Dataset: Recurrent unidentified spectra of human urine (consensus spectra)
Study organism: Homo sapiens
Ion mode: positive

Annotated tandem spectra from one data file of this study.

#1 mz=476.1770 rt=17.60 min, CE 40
89.0599	14	C4H9O2+
114.0658	5
133.0858	4	C6H13O3+
159.1169	8	C12H15+
165.0545	24	C9H9O3+
205.0859	8	C12H13O3+
223.0964	100	C12H15O4+
265.1071	18	C14H17O5+
283.1186	7	C14H19O6+ (loss of C6H11NO6)
300.1570	57	C15H24O6+•
What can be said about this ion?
Likely formula C20H26O12 ([M+NH4]+, ion C20H30NO12+). Confidence 0.92.

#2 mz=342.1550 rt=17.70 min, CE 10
58.0649	3
83.0126	2	C4H3O2+
91.0541	3	C7H7+
101.0232	5	C4H5O3+
111.0075	2	C5H3O3+
119.0853	2	C9H11+
129.0181	3	C5H5O4+
147.0286	2	C5H7O5+ (loss of C11H17NO2)
148.1120	10
150.1276	20	C10H16N+ (loss of C6H8O7)
157.0131	2	C6H5O5+ (loss of C10H19NO2)
166.1226	7	C10H16NO+ (loss of C6H8O6)
319.1124	4
342.1548	100	precursor
Best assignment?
Level 4: C16H24NO7+.

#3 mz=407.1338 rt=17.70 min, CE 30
85.0287	8	C4H5O2+
141.0185	7	C6H5O4+
153.0547	12	C8H9O3+
165.0548	8	C9H9O3+
189.0911	25	C12H13O2+
191.0638	9
203.1066	18	C13H15O2+
207.1017	100	C12H15O3+
231.1014	17	C14H15O3+ (loss of C6H8O6)
231.1356	55
249.1120	14	C14H17O4+ (loss of C6H6O5)
327.1157	15
365.1233	25	C18H21O8+ (loss of C2H2O)
407.1338	11	precursor
Best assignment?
Composition C20H23O9+; not identified further. Confidence 1.00.

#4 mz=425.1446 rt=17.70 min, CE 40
85.0287	19	C4H5O2+
141.0184	18	C6H5O4+
153.0548	19	C8H9O3+
165.0547	34	C9H9O3+
189.0910	25	C12H13O2+
203.1068	43	C13H15O2+
207.1017	100	C12H15O3+
221.1172	11	C13H17O3+
231.1014	20	C14H15O3+ (loss of C6H10O7)
249.0795	13
249.1122	13	C14H17O4+ (loss of C6H8O6)
267.0901	20
361.1684	11
363.1836	11
Best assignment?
Composition C20H25O10+; not identified further. Confidence 0.98.

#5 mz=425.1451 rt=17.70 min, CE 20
141.0184	9	C6H5O4+
159.1172	10	C12H15+
207.1020	47	C12H15O3+
221.1179	15	C13H17O3+
231.1028	34	C14H15O3+ (loss of C6H10O7)
249.1124	100	C14H17O4+ (loss of C6H8O6)
249.1475	10
267.1239	20	C14H19O5+ (loss of C6H6O5)
309.1018	9
365.0920	8
365.1245	9	C18H21O8+ (loss of C2H4O2)
369.0826	9	C16H17O10+ (loss of C4H8)
407.1344	35	C20H23O9+ (loss of H2O)
425.1452	96	precursor
What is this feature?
Composition C20H25O10+; not identified further. Confidence 0.98.
